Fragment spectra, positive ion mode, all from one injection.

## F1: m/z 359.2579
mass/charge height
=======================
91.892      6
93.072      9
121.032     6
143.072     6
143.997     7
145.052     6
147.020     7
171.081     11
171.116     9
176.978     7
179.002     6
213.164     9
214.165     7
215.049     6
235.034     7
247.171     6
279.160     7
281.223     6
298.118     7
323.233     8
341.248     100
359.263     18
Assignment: The ion is C23H35O3+. RT 174 s.
Annotated peaks: 171.081 C12H11O+ (C11H24O2 lost); 171.116 C13H15+ (C10H20O3 lost); 213.164 C16H21+ (C7H14O3 lost); 341.248 C23H33O2+ (H2O lost)

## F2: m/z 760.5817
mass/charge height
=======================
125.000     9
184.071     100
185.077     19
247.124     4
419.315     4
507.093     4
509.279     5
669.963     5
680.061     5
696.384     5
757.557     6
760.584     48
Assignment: The ion is C42H83NO8P+. Likely class: Glycerophospholipids. RT 346 s.
Annotated peaks: 125.000 C2H6O4P+; 184.071 C9H12O4+•; 760.584 C42H83NO8P+ (precursor)

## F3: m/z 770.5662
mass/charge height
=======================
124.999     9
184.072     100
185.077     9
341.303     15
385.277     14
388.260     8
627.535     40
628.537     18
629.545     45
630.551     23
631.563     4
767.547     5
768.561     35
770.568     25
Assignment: The ion is C43H81NO8P+. Likely class: Glycerophospholipids. RT 645 s.
Annotated peaks: 124.999 C2H6O4P+; 184.072 C5H15NO4P+; 341.303 C21H41O3+; 627.535 C41H71O4+ (C2H10NO4P lost); 631.563 C41H75O4+ (C2H6NO4P lost)

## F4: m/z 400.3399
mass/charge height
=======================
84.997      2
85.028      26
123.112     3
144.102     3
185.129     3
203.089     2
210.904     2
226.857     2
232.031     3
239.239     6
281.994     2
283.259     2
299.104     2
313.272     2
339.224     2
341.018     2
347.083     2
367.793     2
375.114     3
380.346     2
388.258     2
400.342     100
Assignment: The ion is C23H46NO4+. Likely class: Fatty Acyls. RT 293 s.
Annotated peaks: 85.028 C4H5O2+; 144.102 C7H14NO2+; 313.272 C19H37O3+ (C4H9NO lost); 400.342 C23H46NO4+ (precursor)

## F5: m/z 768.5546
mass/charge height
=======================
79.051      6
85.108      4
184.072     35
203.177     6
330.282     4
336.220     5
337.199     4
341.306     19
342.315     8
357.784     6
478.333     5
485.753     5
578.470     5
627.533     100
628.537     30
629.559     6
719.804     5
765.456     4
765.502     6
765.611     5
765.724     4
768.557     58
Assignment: The ion is C43H79NO8P+. RT 426 s.
Annotated peaks: 184.072 C5H15NO4P+; 337.199 C19H29O5+; 341.306 C21H41O3+; 342.315 C24H40N+; 478.333 C24H49NO6P+; 578.470 C35H65NO3P+ (C8H14O5 lost); 627.533 C41H71O4+ (C2H8NO4P lost); 768.557 C43H79NO8P+ (precursor)

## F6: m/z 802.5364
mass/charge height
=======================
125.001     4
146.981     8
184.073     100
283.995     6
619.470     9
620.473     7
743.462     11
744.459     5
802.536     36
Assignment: The ion is C44H78NNaO8P+. RT 665 s.
Annotated peaks: 146.981 C2H5NaO4P+; 620.473 C35H68NNaO4P+ (C9H10O4 lost); 743.462 C41H69NaO8P+ (C3H9N lost); 744.459 C40H68NNaO8P+ (C4H10 lost); 802.536 C44H78NNaO8P+ (precursor)

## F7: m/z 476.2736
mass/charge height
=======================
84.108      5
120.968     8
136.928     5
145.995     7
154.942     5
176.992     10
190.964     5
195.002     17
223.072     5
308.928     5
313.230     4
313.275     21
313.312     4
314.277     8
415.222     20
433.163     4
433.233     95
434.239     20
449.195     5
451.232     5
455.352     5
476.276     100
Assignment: [M+Na]+ of C21H44NO7P. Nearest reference: LPE 16:0; the fit is partial. Branching and the place of the chain on the backbone are not determined. RT 263 s.
Annotated peaks: 120.968 C2H2O4P+; 176.992 C3H7NaO5P+; 195.002 C3H9NaO6P+; 313.275 C19H37O3+ (C2H7NNaO4P lost); 415.222 C19H37NaO6P+ (C2H7NO lost); 433.233 C19H39NaO7P+ (C2H5N lost); 476.276 C21H44NNaO7P+ (precursor)

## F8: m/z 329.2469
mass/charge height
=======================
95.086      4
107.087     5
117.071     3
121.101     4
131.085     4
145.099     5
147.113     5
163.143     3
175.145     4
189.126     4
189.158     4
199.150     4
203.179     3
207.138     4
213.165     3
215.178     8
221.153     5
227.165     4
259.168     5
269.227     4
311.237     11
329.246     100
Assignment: The ion is C22H33O2+. RT 413 s.
Annotated peaks: 95.086 C7H11+; 117.071 C9H9+; 121.101 C9H13+; 131.085 C10H11+ (C12H22O2 lost); 189.126 C13H17O+ (C9H16O lost); 203.179 C15H23+ (C7H10O2 lost); 207.138 C13H19O2+ (C9H14 lost); 213.165 C16H21+ (C6H12O2 lost); 215.178 C16H23+ (C6H10O2 lost); 221.153 C14H21O2+ (C8H12 lost); 259.168 C17H23O2+ (C5H10 lost); 269.227 C20H29+ (C2H4O2 lost); 311.237 C22H31O+ (H2O lost); 329.246 C22H33O2+ (precursor)

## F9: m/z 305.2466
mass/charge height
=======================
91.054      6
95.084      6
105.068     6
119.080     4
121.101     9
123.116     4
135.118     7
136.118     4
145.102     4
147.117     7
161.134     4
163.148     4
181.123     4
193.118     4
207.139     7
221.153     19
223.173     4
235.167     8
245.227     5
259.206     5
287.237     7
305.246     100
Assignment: The ion is C20H33O2+. RT 422 s.
Annotated peaks: 91.054 C7H7+; 95.084 C7H11+; 121.101 C9H13+ (C11H20O2 lost); 123.116 C9H15+ (C11H18O2 lost); 135.118 C10H15+ (C10H18O2 lost); 147.117 C11H15+ (C9H18O2 lost); 163.148 C12H19+ (C8H14O2 lost); 181.123 C11H17O2+ (C9H16 lost); 207.139 C13H19O2+ (C7H14 lost); 221.153 C14H21O2+ (C6H12 lost); 245.227 C18H29+ (C2H4O2 lost); 259.206 C18H27O+ (C2H6O lost); 287.237 C20H31O+ (H2O lost); 305.246 C20H33O2+ (precursor)

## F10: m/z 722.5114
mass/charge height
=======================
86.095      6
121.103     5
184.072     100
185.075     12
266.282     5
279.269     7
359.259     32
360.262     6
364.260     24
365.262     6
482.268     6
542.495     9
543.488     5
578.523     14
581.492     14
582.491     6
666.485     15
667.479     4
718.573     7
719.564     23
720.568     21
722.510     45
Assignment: The ion is C41H73NO7P+. RT 657 s.
Annotated peaks: 86.095 C5H12N+; 184.072 C5H15NO4P+; 279.269 C19H35O+; 359.259 C23H35O3+; 364.260 C18H39NO4P+; 482.268 C25H41NO6P+; 542.495 C36H64NO2+ (C5H9O5P lost); 581.492 C39H65O3+ (C2H8NO4P lost); 666.485 C38H69NO6P+ (C3H4O lost); 722.510 C41H73NO7P+ (precursor)

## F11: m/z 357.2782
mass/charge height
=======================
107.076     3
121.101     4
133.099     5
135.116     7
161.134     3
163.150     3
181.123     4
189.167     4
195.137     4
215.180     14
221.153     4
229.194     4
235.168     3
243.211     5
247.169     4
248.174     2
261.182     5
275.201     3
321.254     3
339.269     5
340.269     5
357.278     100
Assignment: The ion is C24H37O2+. RT 229 s.
Annotated peaks: 121.101 C9H13+; 135.116 C10H15+; 181.123 C11H17O2+ (C13H20 lost); 195.137 C12H19O2+ (C12H18 lost); 215.180 C16H23+ (C8H14O2 lost); 221.153 C14H21O2+ (C10H16 lost); 229.194 C17H25+ (C7H12O2 lost); 235.168 C15H23O2+ (C9H14 lost); 243.211 C18H27+ (C6H10O2 lost); 247.169 C16H23O2+ (C8H14 lost); 275.201 C18H27O2+ (C6H10 lost); 339.269 C24H35O+ (H2O lost); 357.278 C24H37O2+ (precursor)

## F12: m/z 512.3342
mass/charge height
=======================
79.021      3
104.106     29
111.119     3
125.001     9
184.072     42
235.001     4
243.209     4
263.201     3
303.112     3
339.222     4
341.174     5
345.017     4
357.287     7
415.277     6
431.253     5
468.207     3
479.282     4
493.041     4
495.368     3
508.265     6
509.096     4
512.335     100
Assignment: The ion is C24H51NO8P+. RT 228 s.
Annotated peaks: 104.106 C5H14NO+; 125.001 C2H6O4P+; 184.072 C5H15NO4P+; 243.209 C18H27+; 263.201 C17H27O2+; 341.174 C14H30O7P+ (C10H21NO lost); 431.253 C22H40O6P+ (C2H11NO2 lost); 512.335 C24H51NO8P+ (precursor)

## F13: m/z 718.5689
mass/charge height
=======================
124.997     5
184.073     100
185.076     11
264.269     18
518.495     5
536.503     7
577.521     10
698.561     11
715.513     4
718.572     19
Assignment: Likely formula C40H80NO7P ([M+H]+, ion C40H81NO7P+). RT 635 s.
Annotated peaks: 184.073 C5H15NO4P+; 264.269 C18H34N+; 518.495 C34H64NO2+; 536.503 C34H66NO3+ (C6H15O4P lost); 577.521 C37H69O4+ (C3H12NO3P lost); 718.572 C40H81NO7P+ (precursor)

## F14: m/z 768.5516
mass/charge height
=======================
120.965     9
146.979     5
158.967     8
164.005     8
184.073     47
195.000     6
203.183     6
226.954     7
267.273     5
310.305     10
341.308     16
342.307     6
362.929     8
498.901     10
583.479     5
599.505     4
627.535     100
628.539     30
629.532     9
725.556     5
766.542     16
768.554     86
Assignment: The ion is C43H79NO8P+. RT 882 s.
Annotated peaks: 184.073 C5H15NO4P+; 341.308 C24H39N+•; 627.535 C41H71O4+ (C2H8NO4P lost); 768.554 C43H79NO8P+ (precursor)

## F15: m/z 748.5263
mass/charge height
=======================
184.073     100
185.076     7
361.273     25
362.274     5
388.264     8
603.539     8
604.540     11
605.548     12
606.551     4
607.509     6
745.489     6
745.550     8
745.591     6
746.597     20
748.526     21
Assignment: Tentative composition C43H75NO7P+. RT 661 s.
Annotated peaks: 184.073 C5H15NO4P+; 361.273 C23H37O3+; 388.264 C27H34NO+; 605.548 C39H73O4+ (C4H2NO3P lost); 607.509 C41H67O3+ (C2H8NO4P lost); 748.526 C43H75NO7P+ (precursor)

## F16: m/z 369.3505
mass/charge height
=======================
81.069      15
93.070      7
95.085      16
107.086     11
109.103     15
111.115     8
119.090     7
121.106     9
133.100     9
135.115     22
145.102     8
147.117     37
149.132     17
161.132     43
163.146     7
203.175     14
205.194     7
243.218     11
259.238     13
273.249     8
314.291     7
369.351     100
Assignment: The ion is C27H45+. RT 695 s.
Annotated peaks: 81.069 C6H9+; 93.070 C7H9+; 95.085 C7H11+; 107.086 C8H11+; 133.100 C10H13+; 145.102 C11H13+; 147.117 C11H15+; 149.132 C11H17+; 161.132 C12H17+; 205.194 C15H25+ (C12H20 lost); 369.351 C27H45+ (precursor)
Structure candidates, most likely first: Cholesterol, CC(C)CCCC(C)C1CCC2C3CC=C4CC(O)CCC4(C)C3CCC12C as [M+H-H2O]+ 0.07; Cholesta-3,5-diene, CC(C)CCCC(C)C1CCC2C3CC=C4C=CCCC4(C)C3CCC12C as [M+H]+ 0.06; CC(C)CCCC(C)C1CCC2C3CC(O)C4=CCCCC4(C)C3CCC12C as [M+H-H2O]+ 0.04; Allocholesterol, CC(C)CCCC(C)C1CCC2C3CCC4=CC(O)CCC4(C)C3CCC12C as [M+H-H2O]+ 0.04; not listed 0.79

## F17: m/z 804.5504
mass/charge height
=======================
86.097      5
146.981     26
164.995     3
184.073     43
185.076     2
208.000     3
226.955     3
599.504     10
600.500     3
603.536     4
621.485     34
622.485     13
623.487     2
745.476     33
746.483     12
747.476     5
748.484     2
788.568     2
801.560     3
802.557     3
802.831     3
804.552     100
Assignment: The ion is C44H80NNaO8P+. RT 876 s.
Annotated peaks: 86.097 C5H12N+; 146.981 C2H5NaO4P+; 745.476 C41H71NaO8P+ (C3H9N lost); 746.483 C41H72NaO8P+•; 747.476 C40H71NNaO8P+•; 748.484 C40H72NNaO8P+ (C4H8 lost); 804.552 C44H80NNaO8P+ (precursor)

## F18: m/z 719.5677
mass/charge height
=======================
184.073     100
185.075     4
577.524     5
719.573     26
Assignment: Likely formula C39H79N2O7P ([M+H]+, ion C39H80N2O7P+). RT 602 s.
Annotated peaks: 184.073 C5H15NO4P+; 719.573 C39H80N2O7P+ (precursor)

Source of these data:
Sample origin: Mus musculus
MS platform: maXis
Preparation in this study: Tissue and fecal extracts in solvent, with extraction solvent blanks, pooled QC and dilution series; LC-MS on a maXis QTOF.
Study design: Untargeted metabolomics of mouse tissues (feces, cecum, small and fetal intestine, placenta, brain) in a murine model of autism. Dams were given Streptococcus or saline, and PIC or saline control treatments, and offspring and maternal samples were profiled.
Dataset: CalTech murine model autism study
